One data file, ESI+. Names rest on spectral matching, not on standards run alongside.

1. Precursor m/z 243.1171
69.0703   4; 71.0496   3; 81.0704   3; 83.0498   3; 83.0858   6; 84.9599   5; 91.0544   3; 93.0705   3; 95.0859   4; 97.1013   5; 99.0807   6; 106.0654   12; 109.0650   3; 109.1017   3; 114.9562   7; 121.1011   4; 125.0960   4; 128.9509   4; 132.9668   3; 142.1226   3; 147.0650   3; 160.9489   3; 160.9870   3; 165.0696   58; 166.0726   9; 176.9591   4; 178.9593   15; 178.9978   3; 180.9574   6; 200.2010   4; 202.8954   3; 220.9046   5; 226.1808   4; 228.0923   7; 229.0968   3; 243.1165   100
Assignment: Composition C19H15+; not identified further. Estimated probability 0.93. RT = 29.3 min.
Annotated peaks: m/z 91.0544 C7H7+ | m/z 93.0705 C7H9+ | m/z 165.0696 C13H9+ (C6H6 lost) | m/z 243.1165 precursor

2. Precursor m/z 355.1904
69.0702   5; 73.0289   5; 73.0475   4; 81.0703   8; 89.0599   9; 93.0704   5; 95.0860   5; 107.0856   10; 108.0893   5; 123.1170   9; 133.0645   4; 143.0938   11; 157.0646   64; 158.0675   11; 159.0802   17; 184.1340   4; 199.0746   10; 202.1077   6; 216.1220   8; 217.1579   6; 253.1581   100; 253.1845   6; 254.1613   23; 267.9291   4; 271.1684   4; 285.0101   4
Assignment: Likely formula C22H26O4 ([M+H]+, ion C22H27O4+). Estimated probability 0.96. RT = 29.3 min.
Ranked candidates for C22H26O4 [M+H]+: 22% CC(=O)Oc1ccc2c(c1)CCC1C2=CCC2(C)C(OC(C)=O)CCC12 | 78% none of these
Annotated peaks: m/z 69.0702 C5H9+ | m/z 73.0289 C3H5O2+ | m/z 81.0703 C6H9+ | m/z 93.0704 C7H9+ | m/z 95.0860 C7H11+ | m/z 107.0856 C8H11+ | m/z 123.1170 C9H15+ | m/z 133.0645 C9H9O+ | m/z 157.0646 C11H9O+ | m/z 159.0802 C11H11O+ | m/z 253.1581 C18H21O+

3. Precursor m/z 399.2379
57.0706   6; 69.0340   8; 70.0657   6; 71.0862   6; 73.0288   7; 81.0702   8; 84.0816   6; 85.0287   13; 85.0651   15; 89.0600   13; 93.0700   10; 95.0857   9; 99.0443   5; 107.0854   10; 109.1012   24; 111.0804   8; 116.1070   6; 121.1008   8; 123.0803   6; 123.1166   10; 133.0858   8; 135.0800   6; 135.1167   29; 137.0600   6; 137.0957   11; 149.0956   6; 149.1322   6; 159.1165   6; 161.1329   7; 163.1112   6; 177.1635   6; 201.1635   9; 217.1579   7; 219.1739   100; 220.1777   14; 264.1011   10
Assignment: Likely formula C21H34O7 ([M+H]+, ion C21H35O7+). Class: Prenol lipids. Estimated probability 0.94. RT = 29.4 min.
Annotated peaks: m/z 57.0706 C4H9+ | m/z 69.0340 C4H5O+ | m/z 71.0862 C5H11+ | m/z 73.0288 C3H5O2+ | m/z 81.0702 C6H9+ | m/z 85.0287 C4H5O2+ | m/z 85.0651 C5H9O+ | m/z 89.0600 C4H9O2+ | m/z 93.0700 C7H9+ | m/z 95.0857 C7H11+ | m/z 99.0443 C5H7O2+ | m/z 107.0854 C8H11+ | m/z 109.1012 C8H13+ | m/z 111.0804 C7H11O+ | m/z 121.1008 C9H13+ | m/z 123.0803 C8H11O+ | m/z 123.1166 C9H15+ | m/z 133.0858 C6H13O3+ | m/z 135.0800 C9H11O+ | m/z 135.1167 C10H15+ | m/z 137.0600 C8H9O2+ | m/z 137.0957 C9H13O+ | m/z 149.0956 C10H13O+ | m/z 149.1322 C11H17+ | m/z 159.1165 C12H15+ | m/z 161.1329 C12H17+ | m/z 163.1112 C11H15O+ | m/z 177.1635 C13H21+ | m/z 201.1635 C15H21+ | m/z 217.1579 C15H21O+ | m/z 219.1739 C15H23O+

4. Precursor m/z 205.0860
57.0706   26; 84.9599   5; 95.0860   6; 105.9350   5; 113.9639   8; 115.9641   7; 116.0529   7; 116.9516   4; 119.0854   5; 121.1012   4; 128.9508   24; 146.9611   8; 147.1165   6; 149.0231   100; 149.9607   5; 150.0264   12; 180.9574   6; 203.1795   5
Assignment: Composition C12H13O3+; not identified further. Estimated probability 0.94. RT = 29.4 min.
Ranked candidates for C12H14O4 [M+H-H2O]+: 25% Diethyl phthalate, CCOC(=O)c1ccccc1C(=O)OCC | 10% Monobutyl phthalate, CCCCOC(=O)c1ccccc1C(=O)O | 65% none of these
Annotated peaks: m/z 57.0706 C4H9+ | m/z 119.0854 C9H11+ (C3H2O3 lost) | m/z 121.1012 C9H13+ (C3O3 lost) | m/z 149.0231 C8H5O3+ (C4H8 lost)

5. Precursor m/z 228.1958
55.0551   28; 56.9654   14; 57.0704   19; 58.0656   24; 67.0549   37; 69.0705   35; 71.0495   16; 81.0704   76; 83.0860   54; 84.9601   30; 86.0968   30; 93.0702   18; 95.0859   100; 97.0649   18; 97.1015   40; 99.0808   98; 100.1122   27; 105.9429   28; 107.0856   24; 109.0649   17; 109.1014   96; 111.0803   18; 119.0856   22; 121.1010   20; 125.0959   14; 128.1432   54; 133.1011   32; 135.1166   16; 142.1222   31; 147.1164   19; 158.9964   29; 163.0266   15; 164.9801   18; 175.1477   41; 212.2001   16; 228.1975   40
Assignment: Composition C13H26NO2+; not identified further. Estimated probability 1.00. RT = 29.4 min.
Annotated peaks: m/z 55.0551 C4H7+ | m/z 57.0704 C4H9+ | m/z 67.0549 C5H7+ | m/z 69.0705 C5H9+ | m/z 71.0495 C4H7O+ | m/z 81.0704 C6H9+ | m/z 83.0860 C6H11+ | m/z 93.0702 C7H9+ | m/z 95.0859 C7H11+ | m/z 97.0649 C6H9O+ | m/z 97.1015 C7H13+ | m/z 99.0808 C6H11O+ | m/z 107.0856 C8H11+ | m/z 109.0649 C7H9O+ | m/z 109.1014 C8H13+ | m/z 111.0803 C7H11O+ | m/z 119.0856 C9H11+ | m/z 121.1010 C9H13+ | m/z 125.0959 C8H13O+ | m/z 133.1011 C10H13+ (C3H13NO2 lost) | m/z 135.1166 C10H15+ (C3H11NO2 lost) | m/z 147.1164 C11H15+ (C2H11NO2 lost) | m/z 175.1477 C13H19+ (2 H2O + NH3 lost) | m/z 228.1975 precursor

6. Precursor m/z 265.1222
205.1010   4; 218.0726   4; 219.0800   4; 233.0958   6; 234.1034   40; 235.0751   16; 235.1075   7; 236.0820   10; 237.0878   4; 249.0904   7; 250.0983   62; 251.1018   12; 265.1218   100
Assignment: Composition C18H17O2+; not identified further. May be an in-source fragment. Estimated probability 0.99. RT = 29.4 min.
Annotated peaks: m/z 205.1010 C16H13+ (C2H4O2 lost) | m/z 219.0800 C16H11O+ (C2H6O lost) | m/z 233.0958 C17H13O+ (CH4O lost) | m/z 234.1034 C17H14O+• | m/z 235.0751 C16H11O2+ (C2H6 lost) | m/z 249.0904 C17H13O2+ (CH4 lost) | m/z 250.0983 C17H14O2+• | m/z 265.1218 precursor

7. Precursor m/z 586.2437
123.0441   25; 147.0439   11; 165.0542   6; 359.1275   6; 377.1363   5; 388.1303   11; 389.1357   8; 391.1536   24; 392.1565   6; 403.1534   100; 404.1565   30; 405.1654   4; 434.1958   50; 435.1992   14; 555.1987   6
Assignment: Likely formula C34H35NO8 ([M+H]+, ion C34H36NO8+). Estimated probability 0.95. RT = 29.4 min.
Annotated peaks: m/z 123.0441 C7H7O2+ | m/z 147.0439 C9H7O2+ | m/z 165.0542 C9H9O3+ | m/z 359.1275 C23H19O4+ | m/z 388.1303 C24H20O5+• | m/z 391.1536 C24H23O5+ | m/z 403.1534 C25H23O5+ | m/z 405.1654 C32H21+ | m/z 434.1958 C26H28NO5+

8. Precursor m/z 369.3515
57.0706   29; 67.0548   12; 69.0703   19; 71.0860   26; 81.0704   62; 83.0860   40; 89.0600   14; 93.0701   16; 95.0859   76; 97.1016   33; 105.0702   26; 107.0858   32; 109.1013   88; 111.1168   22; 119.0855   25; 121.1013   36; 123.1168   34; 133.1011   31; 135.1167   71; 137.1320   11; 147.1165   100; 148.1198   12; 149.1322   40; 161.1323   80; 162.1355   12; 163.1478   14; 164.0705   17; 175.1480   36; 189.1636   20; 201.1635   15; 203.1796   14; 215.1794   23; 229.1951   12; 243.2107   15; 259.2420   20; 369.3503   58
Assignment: Composition C27H45+; not identified further. Estimated probability 1.00. RT = 29.4 min.
Annotated peaks: m/z 57.0706 C4H9+ | m/z 67.0548 C5H7+ | m/z 69.0703 C5H9+ | m/z 71.0860 C5H11+ | m/z 81.0704 C6H9+ | m/z 83.0860 C6H11+ | m/z 93.0701 C7H9+ | m/z 95.0859 C7H11+ | m/z 97.1016 C7H13+ | m/z 105.0702 C8H9+ | m/z 107.0858 C8H11+ | m/z 109.1013 C8H13+ | m/z 111.1168 C8H15+ | m/z 119.0855 C9H11+ | m/z 121.1013 C9H13+ | m/z 123.1168 C9H15+ | m/z 133.1011 C10H13+ | m/z 135.1167 C10H15+ | m/z 137.1320 C10H17+ | m/z 147.1165 C11H15+ | m/z 149.1322 C11H17+ | m/z 161.1323 C12H17+ | m/z 163.1478 C12H19+ | m/z 175.1480 C13H19+ | m/z 189.1636 C14H21+ | m/z 201.1635 C15H21+ | m/z 203.1796 C15H23+ | m/z 215.1794 C16H23+ | m/z 229.1951 C17H25+ | m/z 243.2107 C18H27+ | m/z 259.2420 C19H31+ | m/z 369.3503 precursor

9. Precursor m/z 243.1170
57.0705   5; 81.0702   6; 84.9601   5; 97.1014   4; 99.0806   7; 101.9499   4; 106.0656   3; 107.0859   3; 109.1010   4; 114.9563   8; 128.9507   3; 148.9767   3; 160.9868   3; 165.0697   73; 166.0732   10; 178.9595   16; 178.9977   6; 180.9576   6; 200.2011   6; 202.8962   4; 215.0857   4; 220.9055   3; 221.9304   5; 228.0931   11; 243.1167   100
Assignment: Composition C19H15+; not identified further. Estimated probability 0.93. RT = 29.4 min.
Annotated peaks: m/z 165.0697 C13H9+ (C6H6 lost) | m/z 215.0857 C17H11+ (C2H4 lost) | m/z 228.0931 C18H12+• | m/z 243.1167 precursor

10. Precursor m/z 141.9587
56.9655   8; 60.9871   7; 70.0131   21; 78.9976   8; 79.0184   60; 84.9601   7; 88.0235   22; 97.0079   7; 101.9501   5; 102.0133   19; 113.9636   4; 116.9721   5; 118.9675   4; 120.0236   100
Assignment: Unknown. RT = 29.4 min

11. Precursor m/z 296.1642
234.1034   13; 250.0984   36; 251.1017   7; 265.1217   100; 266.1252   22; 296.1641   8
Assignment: [M+H]+ of Nuciferine (C19H21NO2); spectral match. COc1cc2c3c(c1OC)-c1ccccc1CC3N(C)CC2. (Alkaloids and derivatives / Aporphines). RT = 29.5 min.
Annotated peaks: m/z 234.1034 C17H14O+• | m/z 250.0984 C17H14O2+• | m/z 265.1217 C18H17O2+ (CH5N lost) | m/z 296.1641 precursor

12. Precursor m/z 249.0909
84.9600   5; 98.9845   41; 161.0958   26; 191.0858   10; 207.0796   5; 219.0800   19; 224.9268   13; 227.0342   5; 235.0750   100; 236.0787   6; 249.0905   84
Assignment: Composition C17H13O2+; not identified further. Estimated probability 1.00. RT = 29.5 min.
Annotated peaks: m/z 191.0858 C15H11+ (C2H2O2 lost) | m/z 219.0800 C16H11O+ (CH2O lost) | m/z 235.0750 C16H11O2+ (CH2 lost) | m/z 249.0905 precursor

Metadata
Source: Nelumbo nucifera
Mass spectrometer: Q Exactive
Study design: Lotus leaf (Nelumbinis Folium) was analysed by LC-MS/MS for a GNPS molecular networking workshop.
Method: Q Exactive
Material: leaf
Title: Workshop molecular network
Repository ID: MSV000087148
